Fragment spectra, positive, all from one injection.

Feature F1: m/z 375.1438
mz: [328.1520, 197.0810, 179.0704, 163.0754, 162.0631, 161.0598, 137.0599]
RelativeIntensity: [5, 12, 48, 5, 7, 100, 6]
annotation: [null, "C10H13O4+ loss of C10H10O3", "C10H11O3+ loss of C10H12O4", "C10H11O2+", null, "C10H9O2+", "C8H9O2+"]
What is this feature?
Best ion formula, uncertain: C20H23O7+. Eluted at 5.0 min.

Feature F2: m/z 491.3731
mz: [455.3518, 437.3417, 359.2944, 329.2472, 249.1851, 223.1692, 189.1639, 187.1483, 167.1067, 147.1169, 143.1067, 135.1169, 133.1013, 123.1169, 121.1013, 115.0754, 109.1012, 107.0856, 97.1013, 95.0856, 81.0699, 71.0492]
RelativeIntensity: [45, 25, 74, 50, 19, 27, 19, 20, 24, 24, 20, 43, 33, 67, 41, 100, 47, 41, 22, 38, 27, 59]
annotation: ["C30H47O3+ loss of 2 H2O", "C30H45O2+ loss of 3 H2O", "C24H39O2+ loss of C6H12O3", "C22H33O2+ loss of C8H18O3", "C16H25O2+", "C14H23O2+", "C14H21+", "C14H19+", "C10H15O2+", "C11H15+", "C8H15O2+", "C10H15+", "C10H13+", "C9H15+", "C9H13+", "C6H11O2+", "C8H13+", "C8H11+", "C7H13+", "C7H11+", "C6H9+", "C4H7O+"]
Identity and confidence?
Composition C30H51O5+; not identified further. Eluted at 5.0 min.

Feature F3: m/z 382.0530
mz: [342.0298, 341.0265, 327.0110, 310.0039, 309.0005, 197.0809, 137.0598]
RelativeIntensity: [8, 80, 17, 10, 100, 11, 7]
annotation: [null, "C15H10NaO8+ loss of C2H3N", "C14H8NaO8+ loss of C3H5N", null, null, null, "C8H9O2+"]
Best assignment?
Composition C17H13NNaO8+; not identified further. Another ion of the same compound would help confirm this. Eluted at 4.6 min.

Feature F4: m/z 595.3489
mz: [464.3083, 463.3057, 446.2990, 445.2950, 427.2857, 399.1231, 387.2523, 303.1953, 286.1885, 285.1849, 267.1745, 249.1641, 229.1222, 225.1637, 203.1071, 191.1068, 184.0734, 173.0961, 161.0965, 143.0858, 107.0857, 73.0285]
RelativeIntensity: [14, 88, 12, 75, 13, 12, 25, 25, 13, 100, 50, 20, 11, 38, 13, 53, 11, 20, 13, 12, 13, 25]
annotation: [null, "C27H43O6+ loss of C5H8O4", null, "C27H41O5+ loss of C5H10O5", "C27H39O4+ loss of C5H12O6", null, "C24H35O4+", "C19H27O3+", null, "C19H25O2+", "C19H23O+", "C19H21+", "C15H17O2+", "C17H21+", "C13H15O2+", "C12H15O2+", "C9H12O4+•", "C12H13O+", "C11H13O+", "C11H11+", "C8H11+", "C3H5O2+"]
What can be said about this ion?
Ion C32H51O10+, likely [M+H]+ of C32H50O10; structure open. Eluted at 4.9 min.

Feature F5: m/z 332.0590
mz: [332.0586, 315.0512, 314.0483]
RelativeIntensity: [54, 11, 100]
annotation: ["C16H14NO5S+ precursor", null, "C16H12NO4S+ loss of H2O"]
Identity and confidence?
Level 4: C16H13NO5S | [M+H]+. Eluted at 4.6 min.

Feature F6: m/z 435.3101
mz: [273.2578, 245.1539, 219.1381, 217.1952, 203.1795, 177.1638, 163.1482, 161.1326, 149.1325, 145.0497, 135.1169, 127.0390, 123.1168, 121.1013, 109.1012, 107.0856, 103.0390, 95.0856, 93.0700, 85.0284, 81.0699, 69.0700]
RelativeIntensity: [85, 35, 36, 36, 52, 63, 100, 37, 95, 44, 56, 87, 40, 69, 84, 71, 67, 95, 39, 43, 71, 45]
annotation: ["C20H33+ loss of C6H10O5", "C16H21O2+ loss of C10H22O3", "C14H19O2+", "C16H25+", "C15H23+", "C13H21+", "C12H19+", "C12H17+", "C11H17+", "C6H9O4+", "C10H15+", "C6H7O3+", "C9H15+", "C9H13+", "C8H13+", "C8H11+", "C4H7O3+", "C7H11+", "C7H9+", "C4H5O2+", "C6H9+", "C5H9+"]
What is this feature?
Composition C26H43O5+; not identified further. Eluted at 5.0 min.

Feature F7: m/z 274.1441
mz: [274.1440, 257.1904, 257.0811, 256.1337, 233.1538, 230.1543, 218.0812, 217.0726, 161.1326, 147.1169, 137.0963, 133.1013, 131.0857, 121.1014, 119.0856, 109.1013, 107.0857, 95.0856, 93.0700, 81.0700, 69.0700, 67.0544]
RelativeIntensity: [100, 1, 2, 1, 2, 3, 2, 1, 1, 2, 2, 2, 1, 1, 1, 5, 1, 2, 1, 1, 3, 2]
annotation: ["C16H20NO3+ precursor", null, null, "C16H18NO2+ loss of H2O", null, "C15H20NO+ loss of CO2", "C12H12NO3+ loss of C4H8", "C12H11NO3+•", "C12H17+ loss of C4H3NO3", "C11H15+ loss of C5H5NO3", "C9H13O+ loss of C7H7NO2", "C10H13+ loss of C6H7NO3", "C10H11+ loss of C6H9NO3", "C9H13+ loss of C7H7NO3", "C9H11+ loss of C7H9NO3", "C8H13+ loss of C8H7NO3", "C8H11+ loss of C8H9NO3", "C7H11+ loss of C9H9NO3", "C7H9+ loss of C9H11NO3", "C6H9+ loss of C10H11NO3", "C5H9+", "C5H7+"]
Which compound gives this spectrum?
Ion C16H20NO3+, likely [M+H]+ of C16H19NO3; structure open. Eluted at 5.1 min.

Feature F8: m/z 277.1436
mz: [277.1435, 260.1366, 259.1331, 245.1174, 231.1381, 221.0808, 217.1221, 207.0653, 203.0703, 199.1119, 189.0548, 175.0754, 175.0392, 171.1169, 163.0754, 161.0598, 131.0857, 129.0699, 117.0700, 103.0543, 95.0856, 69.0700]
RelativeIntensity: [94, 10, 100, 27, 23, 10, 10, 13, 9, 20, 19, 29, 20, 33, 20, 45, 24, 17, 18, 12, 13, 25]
annotation: ["C16H21O4+ precursor", null, "C16H19O3+ loss of H2O", "C15H17O3+ loss of CH4O", "C15H19O2+ loss of CH2O2", "C12H13O4+ loss of C4H8", "C14H17O2+ loss of C2H4O2", "C11H11O4+ loss of C5H10", "C12H11O3+ loss of C4H10O", "C14H15O+ loss of C2H6O3", "C11H9O3+ loss of C5H12O", "C11H11O2+ loss of C5H10O2", "C10H7O3+ loss of C6H14O", "C13H15+ loss of C3H6O4", "C10H11O2+ loss of C6H10O2", "C10H9O2+ loss of C6H12O2", "C10H11+ loss of C6H10O4", "C10H9+ loss of C6H12O4", "C9H9+ loss of C7H12O4", "C8H7+ loss of C8H14O4", "C7H11+ loss of C9H10O4", "C5H9+"]
What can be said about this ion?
Composition C16H21O4+; not identified further. Eluted at 4.9 min.

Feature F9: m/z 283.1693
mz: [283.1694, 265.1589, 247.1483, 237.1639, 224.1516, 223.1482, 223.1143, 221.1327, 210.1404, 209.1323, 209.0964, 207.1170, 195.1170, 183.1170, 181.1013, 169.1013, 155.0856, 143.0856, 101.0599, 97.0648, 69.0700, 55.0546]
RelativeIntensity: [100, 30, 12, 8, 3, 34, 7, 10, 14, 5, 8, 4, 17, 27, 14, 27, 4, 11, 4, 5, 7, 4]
annotation: ["C19H23O2+ precursor", "C19H21O+ loss of H2O", "C19H19+ loss of 2 H2O", "C18H21+ loss of CH2O2", null, "C17H19+ loss of C2H4O2", null, "C17H17+ loss of C2H6O2", "C16H18+•", "C16H17+ loss of C3H6O2", "C15H13O+ loss of C4H10O", "C16H15+ loss of C3H8O2", "C15H15+ loss of C4H8O2", "C14H15+ loss of C5H8O2", "C14H13+ loss of C5H10O2", "C13H13+ loss of C6H10O2", "C12H11+ loss of C7H12O2", "C11H11+ loss of C8H12O2", "C5H9O2+ loss of C14H14", "C6H9O+ loss of C13H14O", "C5H9+", "C4H7+"]
Annotation?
Composition C19H23O2+; not identified further. Eluted at 4.8 min.

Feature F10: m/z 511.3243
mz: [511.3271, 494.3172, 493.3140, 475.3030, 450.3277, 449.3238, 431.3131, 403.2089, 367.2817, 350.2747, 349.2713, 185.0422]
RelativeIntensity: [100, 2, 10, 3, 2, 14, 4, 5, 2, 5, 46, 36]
annotation: ["C26H48NaO8+ precursor", null, "C26H46NaO7+ loss of H2O", null, null, "C25H46NaO5+ loss of CH2O3", "C25H44NaO4+ loss of CH4O4", null, "C20H40NaO4+ loss of C6H8O4", null, "C20H38NaO3+ loss of C6H10O5", "C6H10NaO5+"]
Annotation?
Ion C26H48NaO8+, likely [M+Na]+ of C26H48O8; structure open. Eluted at 4.7 min.

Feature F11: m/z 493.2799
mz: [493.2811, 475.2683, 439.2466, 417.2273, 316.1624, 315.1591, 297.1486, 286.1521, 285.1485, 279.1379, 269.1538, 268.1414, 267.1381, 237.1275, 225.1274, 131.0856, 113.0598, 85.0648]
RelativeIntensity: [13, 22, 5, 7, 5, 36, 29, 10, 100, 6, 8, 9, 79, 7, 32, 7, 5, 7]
annotation: ["C27H41O8+ precursor", "C27H39O7+ loss of H2O", null, "C24H33O6+ loss of C3H8O2", null, "C19H23O4+ loss of C8H18O4", null, null, "C18H21O3+", null, "C18H21O2+", null, "C18H19O2+", "C17H17O+", "C16H17O+", "C10H11+", "C6H9O2+", "C5H9O+"]
What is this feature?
Ion C27H41O8+, likely [M+H]+ of C27H40O8; structure open. Eluted at 4.6 min.

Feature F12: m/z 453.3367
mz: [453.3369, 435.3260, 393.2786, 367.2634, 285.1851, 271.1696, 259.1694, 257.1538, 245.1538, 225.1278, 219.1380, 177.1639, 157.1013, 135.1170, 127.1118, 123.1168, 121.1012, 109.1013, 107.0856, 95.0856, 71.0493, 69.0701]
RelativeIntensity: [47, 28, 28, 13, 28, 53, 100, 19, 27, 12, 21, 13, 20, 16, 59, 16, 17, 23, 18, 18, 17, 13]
annotation: ["C30H45O3+ precursor", "C30H43O2+ loss of H2O", "C27H37O2+ loss of C3H8O", "C25H35O2+ loss of C5H10O", "C19H25O2+ loss of C11H20O", "C18H23O2+ loss of C12H22O", "C17H23O2+ loss of C13H22O", "C17H21O2+ loss of C13H24O", "C16H21O2+", "C16H17O+", "C14H19O2+", "C13H21+", "C12H13+", "C10H15+", "C8H15O+", "C9H15+", "C9H13+", "C8H13+", "C8H11+", "C7H11+", "C4H7O+", "C5H9+"]
Which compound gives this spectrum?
Composition C30H45O3+; not identified further. Eluted at 5.0 min.

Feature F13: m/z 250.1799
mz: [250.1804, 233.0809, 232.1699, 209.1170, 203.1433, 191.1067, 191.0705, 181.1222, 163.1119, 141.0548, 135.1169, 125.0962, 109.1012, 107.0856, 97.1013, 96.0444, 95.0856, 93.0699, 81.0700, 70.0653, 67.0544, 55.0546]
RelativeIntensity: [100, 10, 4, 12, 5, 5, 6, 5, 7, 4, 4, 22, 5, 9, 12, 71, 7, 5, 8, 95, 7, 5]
annotation: ["C15H24NO2+ precursor", null, "C15H22NO+ loss of H2O", null, null, null, null, "C11H17O2+ loss of C4H7N", "C11H15O+ loss of C4H9NO", null, "C10H15+ loss of C5H9NO2", "C8H13O+ loss of C7H11NO", null, "C8H11+ loss of C7H13NO2", "C7H13+ loss of C8H11NO2", "C5H6NO+ loss of C10H18O", "C7H11+ loss of C8H13NO2", "C7H9+ loss of C8H15NO2", "C6H9+ loss of C9H15NO2", "C4H8N+ loss of C11H16O2", "C5H7+ loss of C10H17NO2", "C4H7+ loss of C11H17NO2"]
Identity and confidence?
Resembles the [M+H-H2O]+ spectrum of *N1C=CCC1 with * = one 11:1;O3 acyl chain (m/z 266.1751); the precursor differs by -O. Ion formula C15H24NO2+. Treat the relationship as a lead only. Eluted at 5.1 min.

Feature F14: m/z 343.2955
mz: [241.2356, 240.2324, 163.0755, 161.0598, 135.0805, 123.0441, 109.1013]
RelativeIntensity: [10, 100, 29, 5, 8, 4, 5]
annotation: [null, "C15H30NO+ loss of C4H9NO2", null, null, null, null, "C8H13+"]
Best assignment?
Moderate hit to Lauramidopropyl betaine, O=C(O)C[N+](C)(C)CCCNC(=O)CCCCCCCCCCC; C19H39N2O3 as [M]+. The formula is firmer than the structure. Branching and double-bond position are not determined by this spectrum. Eluted at 5.2 min.

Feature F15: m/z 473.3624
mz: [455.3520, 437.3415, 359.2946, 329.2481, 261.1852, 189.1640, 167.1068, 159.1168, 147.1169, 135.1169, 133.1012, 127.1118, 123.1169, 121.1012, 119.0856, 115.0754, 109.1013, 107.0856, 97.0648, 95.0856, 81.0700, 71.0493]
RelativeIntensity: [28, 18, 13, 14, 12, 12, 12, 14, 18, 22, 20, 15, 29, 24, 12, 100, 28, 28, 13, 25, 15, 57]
annotation: ["C30H47O3+ loss of H2O", "C30H45O2+ loss of 2 H2O", "C24H39O2+ loss of C6H10O2", "C22H33O2+ loss of C8H16O2", "C17H25O2+", "C14H21+", "C10H15O2+", "C12H15+", "C11H15+", "C10H15+", "C10H13+", "C8H15O+", "C9H15+", "C9H13+", "C9H11+", "C6H11O2+", "C8H13+", "C8H11+", "C6H9O+", "C7H11+", "C6H9+", "C4H7O+"]
Identity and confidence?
Composition C30H49O4+; not identified further. Eluted at 5.0 min.

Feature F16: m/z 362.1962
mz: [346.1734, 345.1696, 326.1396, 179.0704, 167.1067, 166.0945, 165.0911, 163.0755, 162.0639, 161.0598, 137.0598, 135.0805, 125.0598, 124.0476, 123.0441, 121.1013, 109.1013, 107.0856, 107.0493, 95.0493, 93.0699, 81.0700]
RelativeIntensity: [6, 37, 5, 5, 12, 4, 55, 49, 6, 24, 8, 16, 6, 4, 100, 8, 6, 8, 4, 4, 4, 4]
annotation: [null, "C20H25O5+ loss of NH3", null, "C10H11O3+ loss of C10H17NO2", "C10H15O2+ loss of C10H13NO3", null, "C10H13O2+ loss of C10H15NO3", "C10H11O2+ loss of C10H17NO3", null, "C10H9O2+", "C8H9O2+", "C9H11O+", "C7H9O2+", null, "C7H7O2+", "C9H13+", "C8H13+", "C8H11+", "C7H7O+", "C6H7O+", "C7H9+", "C6H9+"]
Annotation?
Ion C20H28NO5+, likely [M+NH4]+ of C20H24O5; structure open. Eluted at 5.1 min.

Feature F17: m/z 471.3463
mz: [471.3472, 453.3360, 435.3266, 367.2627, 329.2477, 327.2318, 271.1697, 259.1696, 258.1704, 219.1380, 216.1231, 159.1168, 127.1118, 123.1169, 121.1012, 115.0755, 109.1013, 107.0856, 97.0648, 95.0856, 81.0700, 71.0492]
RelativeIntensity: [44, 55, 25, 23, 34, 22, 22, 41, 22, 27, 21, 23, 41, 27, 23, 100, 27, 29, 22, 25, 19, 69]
annotation: ["C30H47O4+ precursor", "C30H45O3+ loss of H2O", "C30H43O2+ loss of 2 H2O", "C25H35O2+ loss of C5H12O2", "C22H33O2+ loss of C8H14O2", "C22H31O2+ loss of C8H16O2", "C18H23O2+", "C17H23O2+", null, "C14H19O2+", null, "C12H15+", "C8H15O+", "C9H15+", "C9H13+", "C6H11O2+", "C8H13+", "C8H11+", "C6H9O+", "C7H11+", "C6H9+", "C4H7O+"]
Best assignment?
Composition C30H47O4+; not identified further. Eluted at 4.6 min.

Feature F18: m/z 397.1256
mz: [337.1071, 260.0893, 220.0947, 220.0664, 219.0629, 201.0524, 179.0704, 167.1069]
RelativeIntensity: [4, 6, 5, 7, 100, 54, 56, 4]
annotation: ["C20H17O5+ loss of H5NaO2", null, null, null, "C10H12NaO4+ loss of C10H10O3", "C10H10NaO3+ loss of C10H12O4", "C10H11O3+", "C10H15O2+"]
Identity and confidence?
Ion C20H22NaO7+, likely [M+Na]+ of C20H22O7; structure open. Eluted at 5.0 min.

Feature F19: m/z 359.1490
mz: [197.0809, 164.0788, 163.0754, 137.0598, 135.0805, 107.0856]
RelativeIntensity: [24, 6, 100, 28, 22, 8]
annotation: ["C10H13O4+ loss of C10H10O2", null, "C10H11O2+ loss of C10H12O4", "C8H9O2+", "C9H11O+", "C8H11+"]
What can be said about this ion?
Composition C20H23O6+; not identified further. Eluted at 4.9 min.

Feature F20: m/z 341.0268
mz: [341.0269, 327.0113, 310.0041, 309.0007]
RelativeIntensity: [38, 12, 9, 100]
annotation: ["C15H10NaO8+ precursor", "C14H8NaO8+ loss of CH2", null, null]
What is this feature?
Ion C15H10NaO8+, likely [M+Na]+ of C15H10O8; structure open. Eluted at 4.6 min.
Possible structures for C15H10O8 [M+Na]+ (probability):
  Lateropyrone, COC(=O)c1oc(=O)c2c(O)c3c(=O)cc(C)oc3cc2c1O 24%
  4-O-Carbomethoxylamellicolic anhydride, COC(=O)c1c(O)c2c3c(c(O)cc(O)c3c1C)C(=O)OC2=O 15%
  not listed 61%

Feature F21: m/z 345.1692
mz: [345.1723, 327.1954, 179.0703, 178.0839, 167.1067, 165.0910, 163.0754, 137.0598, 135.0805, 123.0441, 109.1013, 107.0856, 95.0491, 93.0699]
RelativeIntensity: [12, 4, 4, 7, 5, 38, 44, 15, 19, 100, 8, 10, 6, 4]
annotation: ["C20H25O5+ precursor", null, "C10H11O3+ loss of C10H14O2", null, "C10H15O2+ loss of C10H10O3", "C10H13O2+ loss of C10H12O3", "C10H11O2+ loss of C10H14O3", "C8H9O2+", "C9H11O+", "C7H7O2+", "C8H13+", "C8H11+", "C6H7O+", "C7H9+"]
Best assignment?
Composition C20H25O5+; not identified further. Eluted at 5.0 min.

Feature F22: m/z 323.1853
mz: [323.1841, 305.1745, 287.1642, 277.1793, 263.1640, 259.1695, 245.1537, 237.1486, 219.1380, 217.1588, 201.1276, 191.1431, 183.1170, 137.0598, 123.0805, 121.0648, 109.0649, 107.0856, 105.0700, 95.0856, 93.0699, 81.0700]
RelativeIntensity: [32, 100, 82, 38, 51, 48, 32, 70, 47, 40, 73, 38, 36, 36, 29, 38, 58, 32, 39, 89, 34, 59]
annotation: ["C18H27O5+ precursor", "C18H25O4+ loss of H2O", "C18H23O3+ loss of 2 H2O", "C17H25O3+ loss of CH2O2", "C16H23O3+ loss of C2H4O2", "C17H23O2+ loss of CH2O2 + H2O", "C16H21O2+ loss of C2H6O3", "C14H21O3+ loss of C4H6O2", "C14H19O2+ loss of C4H8O3", "C15H21O+ loss of C3H6O4", "C14H17O+ loss of C4H10O4", "C13H19O+ loss of C5H8O4", null, "C8H9O2+ loss of C10H18O3", "C8H11O+", "C8H9O+", "C7H9O+", "C8H11+", "C8H9+", "C7H11+", "C7H9+", "C6H9+"]
What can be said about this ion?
Composition C18H27O5+; not identified further. Eluted at 5.2 min.

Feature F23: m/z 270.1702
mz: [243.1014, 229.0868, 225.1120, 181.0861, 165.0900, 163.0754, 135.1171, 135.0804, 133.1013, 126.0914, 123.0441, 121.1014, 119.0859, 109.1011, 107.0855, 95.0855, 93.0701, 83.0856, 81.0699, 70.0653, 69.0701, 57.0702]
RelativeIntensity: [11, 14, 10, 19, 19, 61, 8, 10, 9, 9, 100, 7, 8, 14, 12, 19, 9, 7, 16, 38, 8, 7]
annotation: [null, null, "C12H17O4+ loss of C2H7N", "C10H13O3+ loss of C4H11NO", null, null, "C10H15+ loss of C4H9NO4", "C9H11O+ loss of C5H13NO3", "C10H13+ loss of C4H11NO4", null, "C7H7O2+ loss of C7H17NO2", "C9H13+ loss of C5H11NO4", "C9H11+ loss of C5H13NO4", "C8H13+ loss of C6H11NO4", "C8H11+ loss of C6H13NO4", "C7H11+ loss of C7H13NO4", "C7H9+ loss of C7H15NO4", "C6H11+ loss of C8H13NO4", "C6H9+ loss of C8H15NO4", null, "C5H9+", "C4H9+"]
Best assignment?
Composition C14H24NO4+; not identified further. Eluted at 4.7 min.

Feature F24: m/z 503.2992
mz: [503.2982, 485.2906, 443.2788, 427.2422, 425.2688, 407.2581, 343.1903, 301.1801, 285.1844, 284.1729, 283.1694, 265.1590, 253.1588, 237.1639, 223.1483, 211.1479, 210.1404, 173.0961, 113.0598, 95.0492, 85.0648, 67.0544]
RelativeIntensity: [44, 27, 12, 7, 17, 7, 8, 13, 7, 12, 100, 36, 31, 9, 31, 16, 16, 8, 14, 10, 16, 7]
annotation: ["C29H43O7+ precursor", "C29H41O6+ loss of H2O", "C27H39O5+ loss of C2H4O2", null, "C27H37O4+ loss of C2H6O3", "C27H35O3+ loss of C2H8O4", "C21H27O4+ loss of C8H16O3", "C19H25O3+", "C19H25O2+", null, "C19H23O2+", "C19H21O+", "C18H21O+", "C18H21+", "C17H19+", "C16H19+", "C16H18+•", "C12H13O+", "C6H9O2+", "C6H7O+", "C5H9O+", "C5H7+"]
What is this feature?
Composition C29H43O7+; not identified further. Eluted at 5.0 min.

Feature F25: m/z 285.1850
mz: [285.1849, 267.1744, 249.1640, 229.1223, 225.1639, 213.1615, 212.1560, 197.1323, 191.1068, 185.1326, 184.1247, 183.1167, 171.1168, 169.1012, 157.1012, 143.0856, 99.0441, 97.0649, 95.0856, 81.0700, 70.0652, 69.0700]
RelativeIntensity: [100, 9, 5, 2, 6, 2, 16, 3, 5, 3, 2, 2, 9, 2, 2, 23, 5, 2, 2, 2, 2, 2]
annotation: ["C19H25O2+ precursor", "C19H23O+ loss of H2O", "C19H21+ loss of 2 H2O", "C15H17O2+ loss of C4H8", "C17H21+ loss of C2H4O2", null, "C16H20+•", "C15H17+ loss of C4H8O2", "C12H15O2+ loss of C7H10", "C14H17+ loss of C5H8O2", null, "C14H15+ loss of C5H10O2", "C13H15+ loss of C6H10O2", "C13H13+ loss of C6H12O2", "C12H13+ loss of C7H12O2", "C11H11+ loss of C8H14O2", "C5H7O2+ loss of C14H18", "C6H9O+ loss of C13H16O", "C7H11+ loss of C12H14O2", "C6H9+", null, "C5H9+"]
What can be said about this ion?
Composition C19H25O2+; not identified further. Eluted at 5.1 min.

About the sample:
Source: Alternaria
Acquired on: Q Exactive
Time: 3 weeks
Method: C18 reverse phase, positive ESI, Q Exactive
Extract: ethyl acetate
Material: fungal culture extract
Title: Chemical and Genetic Fungal Diversity
